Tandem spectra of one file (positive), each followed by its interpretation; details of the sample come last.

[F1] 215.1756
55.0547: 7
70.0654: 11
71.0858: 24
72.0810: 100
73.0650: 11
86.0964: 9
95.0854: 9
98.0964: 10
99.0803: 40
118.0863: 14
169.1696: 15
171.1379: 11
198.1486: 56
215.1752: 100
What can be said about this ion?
Ion C11H23N2O2+, likely [M+H]+ of C11H22N2O2; structure open. Estimated probability 0.96. Elutes at 168 s.
Ranked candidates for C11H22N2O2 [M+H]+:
- 18% CCCCCC(=O)C(=O)NCCCCN (in silico)
- 82% none of these

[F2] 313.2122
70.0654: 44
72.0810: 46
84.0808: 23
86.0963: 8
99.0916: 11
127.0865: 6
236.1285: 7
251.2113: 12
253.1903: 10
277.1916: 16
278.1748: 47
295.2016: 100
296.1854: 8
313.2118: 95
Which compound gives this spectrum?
Assigned ions: 295.2016 C16H27N2O3+, 278.1748 C16H24NO3+, 277.1916 C16H25N2O2+, 84.0808 C5H10N+, 72.0810 C4H10N+, 70.0654 C4H8N+. The ion is C16H29N2O4+. Estimated probability 0.98. Elutes at 169 s.

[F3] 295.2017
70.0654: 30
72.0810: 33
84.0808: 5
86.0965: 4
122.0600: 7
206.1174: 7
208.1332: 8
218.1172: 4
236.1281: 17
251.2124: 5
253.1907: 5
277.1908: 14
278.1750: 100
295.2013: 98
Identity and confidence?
Main product ions: 278.1750 C16H24NO3+, 277.1908 C16H25N2O2+, 236.1281 C13H18NO3+, 208.1332 C12H18NO2+, 72.0810 C4H10N+, 70.0654 C4H8N+. The ion is C16H27N2O3+. Estimated probability 1.00. Elutes at 169 s.

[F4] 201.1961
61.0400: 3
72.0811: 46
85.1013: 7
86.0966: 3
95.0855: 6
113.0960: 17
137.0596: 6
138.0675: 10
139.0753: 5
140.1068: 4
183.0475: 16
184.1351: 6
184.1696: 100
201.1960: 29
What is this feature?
Main product ions: 184.1696 C11H22NO+, 113.0960 C7H13O+, 95.0855 C7H11+, 85.1013 C6H13+, 72.0811 C4H10N+. Ion C11H25N2O+, likely [M+H]+ of C11H24N2O; structure open. Likely class: Carboximidic acids and derivatives. Estimated probability 0.95. Elutes at 168 s.

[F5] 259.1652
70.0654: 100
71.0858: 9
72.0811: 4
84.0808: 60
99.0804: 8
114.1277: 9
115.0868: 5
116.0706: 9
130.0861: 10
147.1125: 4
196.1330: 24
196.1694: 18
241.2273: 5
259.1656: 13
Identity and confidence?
Main product ions: 196.1330 C11H18NO2+, 84.0808 C5H10N+, 70.0654 C4H8N+. Ion C12H23N2O4+, likely [M+H]+ of C12H22N2O4; structure open. Likely class: Carboxylic acids and derivatives. Estimated probability 0.93. Elutes at 174 s.
Ranked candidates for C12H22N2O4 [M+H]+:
- 21% CCCCCC(=O)C(=O)NC(CCCN)C(=O)O (in silico)
- 79% none of these

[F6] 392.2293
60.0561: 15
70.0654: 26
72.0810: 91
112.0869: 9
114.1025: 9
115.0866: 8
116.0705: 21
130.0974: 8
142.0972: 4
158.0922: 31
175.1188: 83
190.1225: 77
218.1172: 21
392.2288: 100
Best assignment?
Assigned ions: 190.1225 C12H16NO+, 175.1188 C6H15N4O2+, 158.0922 C6H12N3O2+, 72.0810 C4H10N+. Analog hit: isoleucylarginine | CCC(C)C(N)C(=O)NC(CCCN=C(N)N)C(=O)O | [M+H]+ | delta +104.0262 | +C7H4O. That gives C19H29N5O4 ([M+H]+). Treat the relationship as a lead only. Elutes at 173 s.

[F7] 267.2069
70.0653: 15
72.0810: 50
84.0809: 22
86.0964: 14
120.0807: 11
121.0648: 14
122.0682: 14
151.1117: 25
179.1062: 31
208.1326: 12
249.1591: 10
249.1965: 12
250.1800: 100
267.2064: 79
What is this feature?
Peaks explained: 250.1800 C15H24NO2+, 179.1062 C11H15O2+, 151.1117 C10H15O+, 72.0810 C4H10N+. Best ion formula, uncertain: C15H27N2O2+. Estimated probability 0.83. Elutes at 169 s.

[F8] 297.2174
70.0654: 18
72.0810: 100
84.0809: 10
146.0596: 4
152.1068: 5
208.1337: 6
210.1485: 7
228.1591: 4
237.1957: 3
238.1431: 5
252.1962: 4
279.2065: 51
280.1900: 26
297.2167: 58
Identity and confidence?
Fragment formulas: 279.2065 C16H27N2O2+, 72.0810 C4H10N+. The ion is C16H29N2O3+. Estimated probability 0.99. Elutes at 169 s.
Ranked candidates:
- 5% Moxisylyte, CC(=O)Oc1cc(C(C)C)c(OCCN(C)C)cc1C as [M+NH4]+
- 5% C=C(CCCCCC(=O)O)C(=C)CC(=O)NCCCCN as [M+H]+ (in silico)
- 90% none of these

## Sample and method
Source given for the study: environmental samples
Acquired on: Q Exactive
Preparation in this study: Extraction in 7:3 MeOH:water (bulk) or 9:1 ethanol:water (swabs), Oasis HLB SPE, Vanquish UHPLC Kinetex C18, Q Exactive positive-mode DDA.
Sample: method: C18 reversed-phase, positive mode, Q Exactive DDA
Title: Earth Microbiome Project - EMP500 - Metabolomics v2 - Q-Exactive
